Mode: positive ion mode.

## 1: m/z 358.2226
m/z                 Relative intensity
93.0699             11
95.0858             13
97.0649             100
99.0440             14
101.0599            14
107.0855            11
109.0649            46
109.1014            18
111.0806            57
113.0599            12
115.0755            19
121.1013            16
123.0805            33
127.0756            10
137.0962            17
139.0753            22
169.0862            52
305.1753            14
The ion is C18H32NO6+. Retention 336 s.
Peaks: 93.0699 C7H9+; 95.0858 C7H11+; 97.0649 C6H9O+; 99.0440 C5H7O2+; 101.0599 C5H9O2+; 107.0855 C8H11+; 109.0649 C7H9O+; 109.1014 C8H13+; 111.0806 C7H11O+; 113.0599 C6H9O2+; 115.0755 C6H11O2+; 127.0756 C7H11O2+; 139.0753 C8H11O2+; 169.0862 C9H13O3+; 305.1753 C18H25O4+

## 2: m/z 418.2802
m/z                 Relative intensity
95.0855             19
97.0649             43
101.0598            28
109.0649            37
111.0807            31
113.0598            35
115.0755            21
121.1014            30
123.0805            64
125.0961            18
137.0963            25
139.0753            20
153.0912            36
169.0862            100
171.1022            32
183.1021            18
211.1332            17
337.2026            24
Likely formula C21H36O7 ([M+NH4]+, ion C21H40NO7+). Retention 335 s.
Peaks: 95.0855 C7H11+; 97.0649 C6H9O+; 101.0598 C5H9O2+; 109.0649 C7H9O+; 111.0807 C7H11O+; 113.0598 C6H9O2+; 115.0755 C6H11O2+; 125.0961 C8H13O+; 139.0753 C8H11O2+; 153.0912 C9H13O2+; 169.0862 C9H13O3+; 171.1022 C9H15O3+; 183.1021 C10H15O3+; 211.1332 C12H19O3+

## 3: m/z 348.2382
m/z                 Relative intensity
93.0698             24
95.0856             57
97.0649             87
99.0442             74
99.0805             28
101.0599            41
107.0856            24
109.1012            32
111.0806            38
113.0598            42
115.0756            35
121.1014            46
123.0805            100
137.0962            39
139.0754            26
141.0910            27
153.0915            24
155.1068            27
The ion is C17H34NO6+. Another ion of the same compound would help confirm this. Retention 333 s.
Peaks: 93.0698 C7H9+; 95.0856 C7H11+; 97.0649 C6H9O+; 99.0442 C5H7O2+; 99.0805 C6H11O+; 101.0599 C5H9O2+; 107.0856 C8H11+; 109.1012 C8H13+; 111.0806 C7H11O+; 113.0598 C6H9O2+; 115.0756 C6H11O2+; 139.0754 C8H11O2+; 141.0910 C8H13O2+; 153.0915 C9H13O2+; 155.1068 C9H15O2+

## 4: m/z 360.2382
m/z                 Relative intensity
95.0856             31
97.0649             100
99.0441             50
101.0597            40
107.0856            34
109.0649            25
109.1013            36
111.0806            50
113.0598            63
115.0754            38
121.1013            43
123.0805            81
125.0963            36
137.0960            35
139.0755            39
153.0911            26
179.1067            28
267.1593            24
Likely formula C18H30O6 ([M+NH4]+, ion C18H34NO6+). Retention 342 s.
Peaks: 95.0856 C7H11+; 97.0649 C6H9O+; 99.0441 C5H7O2+; 101.0597 C5H9O2+; 107.0856 C8H11+; 109.0649 C7H9O+; 109.1013 C8H13+; 111.0806 C7H11O+; 113.0598 C6H9O2+; 115.0754 C6H11O2+; 125.0963 C8H13O+; 139.0755 C8H11O2+; 153.0911 C9H13O2+; 179.1067 C11H15O2+; 267.1593 C15H23O4+

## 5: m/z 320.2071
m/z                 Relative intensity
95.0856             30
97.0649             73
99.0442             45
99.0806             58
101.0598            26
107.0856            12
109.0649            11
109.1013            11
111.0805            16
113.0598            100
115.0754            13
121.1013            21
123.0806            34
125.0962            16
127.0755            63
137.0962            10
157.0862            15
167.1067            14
The ion is C15H30NO6+. Retention 340 s.
Peaks: 95.0856 C7H11+; 97.0649 C6H9O+; 99.0442 C5H7O2+; 99.0806 C6H11O+; 101.0598 C5H9O2+; 107.0856 C8H11+; 109.0649 C7H9O+; 109.1013 C8H13+; 111.0805 C7H11O+; 113.0598 C6H9O2+; 115.0754 C6H11O2+; 125.0962 C8H13O+; 127.0755 C7H11O2+; 157.0862 C8H13O3+; 167.1067 C10H15O2+

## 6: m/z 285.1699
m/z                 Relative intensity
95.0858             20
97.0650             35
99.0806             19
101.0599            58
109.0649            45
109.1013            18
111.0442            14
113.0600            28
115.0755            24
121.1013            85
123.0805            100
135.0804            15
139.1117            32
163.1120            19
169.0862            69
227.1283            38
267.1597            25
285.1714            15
The ion is C15H25O5+. Retention 338 s.
Peaks: 95.0858 C7H11+; 97.0650 C6H9O+; 99.0806 C6H11O+; 101.0599 C5H9O2+; 109.0649 C7H9O+; 109.1013 C8H13+; 111.0442 C6H7O2+; 113.0600 C6H9O2+; 115.0755 C6H11O2+; 135.0804 C9H11O+; 139.1117 C9H15O+; 163.1120 C11H15O+; 169.0862 C9H13O3+; 227.1283 C12H19O4+; 267.1597 C15H23O4+; 285.1714 precursor

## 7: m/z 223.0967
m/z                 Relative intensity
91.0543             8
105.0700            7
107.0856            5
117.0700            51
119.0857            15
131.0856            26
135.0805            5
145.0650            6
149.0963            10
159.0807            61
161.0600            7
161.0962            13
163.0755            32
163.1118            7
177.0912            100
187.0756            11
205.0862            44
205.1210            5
The ion is C12H15O4+. Retention 333 s.
Peaks: 91.0543 C7H7+; 105.0700 C8H9+; 107.0856 C8H11+; 117.0700 C9H9+; 119.0857 C9H11+; 131.0856 C10H11+; 135.0805 C9H11O+; 145.0650 C10H9O+; 149.0963 C10H13O+; 159.0807 C11H11O+; 161.0600 C10H9O2+; 161.0962 C11H13O+; 163.0755 C10H11O2+; 177.0912 C11H13O2+; 187.0756 C12H11O2+; 205.0862 C12H13O3+

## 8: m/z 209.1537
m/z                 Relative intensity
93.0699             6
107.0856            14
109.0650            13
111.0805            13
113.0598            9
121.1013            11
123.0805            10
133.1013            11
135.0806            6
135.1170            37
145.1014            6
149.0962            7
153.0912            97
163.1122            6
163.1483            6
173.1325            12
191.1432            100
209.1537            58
The ion is C13H21O2+. Retention 345 s.
Peaks: 93.0699 C7H9+; 107.0856 C8H11+; 109.0650 C7H9O+; 111.0805 C7H11O+; 113.0598 C6H9O2+; 135.0806 C9H11O+; 135.1170 C10H15+; 145.1014 C11H13+; 149.0962 C10H13O+; 153.0912 C9H13O2+; 163.1122 C11H15O+; 163.1483 C12H19+; 173.1325 C13H17+; 191.1432 C13H19O+; 209.1537 precursor

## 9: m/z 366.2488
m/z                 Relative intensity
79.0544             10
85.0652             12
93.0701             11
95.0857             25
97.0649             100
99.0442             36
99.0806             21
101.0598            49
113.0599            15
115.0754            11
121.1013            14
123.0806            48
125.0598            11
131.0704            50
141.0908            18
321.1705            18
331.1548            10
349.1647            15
Likely formula C17H32O7 ([M+NH4]+, ion C17H36NO7+). Retention 346 s.
Peaks: 79.0544 C6H7+; 85.0652 C5H9O+; 93.0701 C7H9+; 95.0857 C7H11+; 97.0649 C6H9O+; 99.0442 C5H7O2+; 99.0806 C6H11O+; 101.0598 C5H9O2+; 113.0599 C6H9O2+; 115.0754 C6H11O2+; 125.0598 C7H9O2+; 131.0704 C6H11O3+; 141.0908 C8H13O2+

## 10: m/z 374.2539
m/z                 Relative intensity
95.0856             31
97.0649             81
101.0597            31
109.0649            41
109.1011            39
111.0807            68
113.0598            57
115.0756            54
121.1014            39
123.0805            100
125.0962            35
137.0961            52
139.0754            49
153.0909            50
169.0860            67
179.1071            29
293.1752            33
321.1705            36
Likely formula C19H32O6 ([M+NH4]+, ion C19H36NO6+). Retention 332 s.
Peaks: 95.0856 C7H11+; 97.0649 C6H9O+; 101.0597 C5H9O2+; 109.0649 C7H9O+; 109.1011 C8H13+; 111.0807 C7H11O+; 113.0598 C6H9O2+; 115.0756 C6H11O2+; 125.0962 C8H13O+; 139.0754 C8H11O2+; 153.0909 C9H13O2+; 169.0860 C9H13O3+; 179.1071 C11H15O2+; 293.1752 C17H25O4+

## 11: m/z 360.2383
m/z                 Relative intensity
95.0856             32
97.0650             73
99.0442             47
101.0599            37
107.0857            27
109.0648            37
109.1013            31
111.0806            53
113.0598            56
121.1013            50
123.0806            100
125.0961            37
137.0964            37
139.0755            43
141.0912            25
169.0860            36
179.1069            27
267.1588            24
Likely formula C18H30O6 ([M+NH4]+, ion C18H34NO6+). Retention 336 s.
Peaks: 95.0856 C7H11+; 97.0650 C6H9O+; 99.0442 C5H7O2+; 101.0599 C5H9O2+; 107.0857 C8H11+; 109.0648 C7H9O+; 109.1013 C8H13+; 111.0806 C7H11O+; 113.0598 C6H9O2+; 125.0961 C8H13O+; 139.0755 C8H11O2+; 141.0912 C8H13O2+; 169.0860 C9H13O3+; 179.1069 C11H15O2+; 267.1588 C15H23O4+

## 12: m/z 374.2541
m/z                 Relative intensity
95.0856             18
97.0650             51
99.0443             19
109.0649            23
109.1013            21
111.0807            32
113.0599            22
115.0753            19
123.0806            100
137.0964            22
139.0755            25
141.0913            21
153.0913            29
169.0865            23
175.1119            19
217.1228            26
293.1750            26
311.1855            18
Likely formula C19H32O6 ([M+NH4]+, ion C19H36NO6+). Retention 340 s.
Peaks: 95.0856 C7H11+; 97.0650 C6H9O+; 99.0443 C5H7O2+; 109.0649 C7H9O+; 109.1013 C8H13+; 111.0807 C7H11O+; 113.0599 C6H9O2+; 115.0753 C6H11O2+; 139.0755 C8H11O2+; 141.0913 C8H13O2+; 153.0913 C9H13O2+; 169.0865 C9H13O3+; 175.1119 C12H15O+; 293.1750 C17H25O4+; 311.1855 C17H27O5+

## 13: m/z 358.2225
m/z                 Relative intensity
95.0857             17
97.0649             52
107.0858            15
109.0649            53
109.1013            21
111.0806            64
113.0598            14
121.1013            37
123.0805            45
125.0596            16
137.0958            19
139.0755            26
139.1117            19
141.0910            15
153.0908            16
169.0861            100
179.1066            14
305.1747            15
The ion is C18H32NO6+. Retention 343 s.
Peaks: 95.0857 C7H11+; 97.0649 C6H9O+; 107.0858 C8H11+; 109.0649 C7H9O+; 109.1013 C8H13+; 111.0806 C7H11O+; 113.0598 C6H9O2+; 125.0596 C7H9O2+; 139.0755 C8H11O2+; 139.1117 C9H15O+; 141.0910 C8H13O2+; 153.0908 C9H13O2+; 169.0861 C9H13O3+; 179.1066 C11H15O2+; 305.1747 C18H25O4+

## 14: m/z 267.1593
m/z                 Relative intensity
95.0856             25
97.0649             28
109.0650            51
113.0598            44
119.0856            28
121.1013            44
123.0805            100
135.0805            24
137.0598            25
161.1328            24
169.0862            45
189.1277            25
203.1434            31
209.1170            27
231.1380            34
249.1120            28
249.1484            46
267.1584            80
The ion is C15H23O4+. Retention 337 s.
Peaks: 95.0856 C7H11+; 97.0649 C6H9O+; 109.0650 C7H9O+; 113.0598 C6H9O2+; 119.0856 C9H11+; 135.0805 C9H11O+; 137.0598 C8H9O2+; 161.1328 C12H17+; 169.0862 C9H13O3+; 189.1277 C13H17O+; 203.1434 C14H19O+; 209.1170 C12H17O3+; 231.1380 C15H19O2+; 249.1484 C15H21O3+; 267.1584 precursor

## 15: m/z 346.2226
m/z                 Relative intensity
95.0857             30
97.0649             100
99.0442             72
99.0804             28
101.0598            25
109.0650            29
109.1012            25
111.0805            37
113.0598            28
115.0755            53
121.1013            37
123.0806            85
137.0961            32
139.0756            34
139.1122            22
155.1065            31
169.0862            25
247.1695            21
Best ion formula, uncertain: C17H32NO6+. Retention 344 s.
Peaks: 95.0857 C7H11+; 97.0649 C6H9O+; 99.0442 C5H7O2+; 99.0804 C6H11O+; 101.0598 C5H9O2+; 109.0650 C7H9O+; 109.1012 C8H13+; 111.0805 C7H11O+; 113.0598 C6H9O2+; 115.0755 C6H11O2+; 139.0756 C8H11O2+; 139.1122 C9H15O+; 155.1065 C9H15O2+; 169.0862 C9H13O3+; 247.1695 C16H23O2+

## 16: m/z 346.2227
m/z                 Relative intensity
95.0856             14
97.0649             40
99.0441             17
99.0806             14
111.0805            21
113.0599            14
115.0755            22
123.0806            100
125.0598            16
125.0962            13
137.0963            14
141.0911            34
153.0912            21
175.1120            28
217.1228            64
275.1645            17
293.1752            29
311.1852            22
The ion is C17H32NO6+. Retention 338 s.
Peaks: 95.0856 C7H11+; 97.0649 C6H9O+; 99.0441 C5H7O2+; 99.0806 C6H11O+; 111.0805 C7H11O+; 113.0599 C6H9O2+; 115.0755 C6H11O2+; 125.0598 C7H9O2+; 125.0962 C8H13O+; 141.0911 C8H13O2+; 153.0912 C9H13O2+; 175.1120 C12H15O+; 217.1228 C14H17O2+; 275.1645 C17H23O3+; 293.1752 C17H25O4+; 311.1852 C17H27O5+

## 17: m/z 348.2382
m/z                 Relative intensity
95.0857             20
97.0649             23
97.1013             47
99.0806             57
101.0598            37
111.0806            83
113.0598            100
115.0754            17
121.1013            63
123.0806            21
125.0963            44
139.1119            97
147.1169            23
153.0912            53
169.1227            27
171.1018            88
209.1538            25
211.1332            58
The ion is C17H34NO6+. Another ion of the same compound would help confirm this. Retention 345 s.
Peaks: 95.0857 C7H11+; 97.0649 C6H9O+; 97.1013 C7H13+; 99.0806 C6H11O+; 101.0598 C5H9O2+; 111.0806 C7H11O+; 113.0598 C6H9O2+; 115.0754 C6H11O2+; 125.0963 C8H13O+; 139.1119 C9H15O+; 147.1169 C11H15+; 153.0912 C9H13O2+; 169.1227 C10H17O2+; 171.1018 C9H15O3+

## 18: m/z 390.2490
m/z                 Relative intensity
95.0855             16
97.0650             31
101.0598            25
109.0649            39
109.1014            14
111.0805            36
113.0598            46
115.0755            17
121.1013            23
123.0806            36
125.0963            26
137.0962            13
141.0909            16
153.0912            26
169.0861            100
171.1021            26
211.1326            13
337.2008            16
Likely formula C19H32O7 ([M+NH4]+, ion C19H36NO7+). Retention 335 s.
Peaks: 95.0855 C7H11+; 97.0650 C6H9O+; 101.0598 C5H9O2+; 109.0649 C7H9O+; 109.1014 C8H13+; 111.0805 C7H11O+; 113.0598 C6H9O2+; 115.0755 C6H11O2+; 125.0963 C8H13O+; 141.0909 C8H13O2+; 153.0912 C9H13O2+; 169.0861 C9H13O3+; 171.1021 C9H15O3+; 211.1326 C12H19O3+; 337.2008 C19H29O5+

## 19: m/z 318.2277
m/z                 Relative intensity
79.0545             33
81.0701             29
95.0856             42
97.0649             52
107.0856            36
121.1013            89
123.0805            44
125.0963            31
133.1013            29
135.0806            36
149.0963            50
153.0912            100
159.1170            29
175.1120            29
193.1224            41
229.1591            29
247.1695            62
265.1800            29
Likely formula C16H28O5 ([M+NH4]+, ion C16H32NO5+). Retention 341 s.
Peaks: 79.0545 C6H7+; 81.0701 C6H9+; 95.0856 C7H11+; 97.0649 C6H9O+; 107.0856 C8H11+; 125.0963 C8H13O+; 135.0806 C9H11O+; 149.0963 C10H13O+; 153.0912 C9H13O2+; 229.1591 C16H21O+; 247.1695 C16H23O2+; 265.1800 C16H25O3+

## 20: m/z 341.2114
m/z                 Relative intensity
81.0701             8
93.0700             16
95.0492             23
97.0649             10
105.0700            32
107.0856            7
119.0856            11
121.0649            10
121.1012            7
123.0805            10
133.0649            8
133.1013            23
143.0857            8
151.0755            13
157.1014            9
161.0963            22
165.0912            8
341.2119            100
The ion is C22H29O3+. Retention 346 s.
Peaks: 81.0701 C6H9+; 93.0700 C7H9+; 95.0492 C6H7O+; 97.0649 C6H9O+; 105.0700 C8H9+; 107.0856 C8H11+; 119.0856 C9H11+; 121.0649 C8H9O+; 133.0649 C9H9O+; 143.0857 C11H11+; 151.0755 C9H11O2+; 157.1014 C12H13+; 161.0963 C11H13O+; 165.0912 C10H13O2+; 341.2119 precursor

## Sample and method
Source: Pseudo-nitzschia cuspidata
Instrument: Q Exactive
Method: Q Exactive
Treatment: jasmonic acid
Data set: 220420 PcuspJA EnvMetabOrbi
Keywords: Ocean
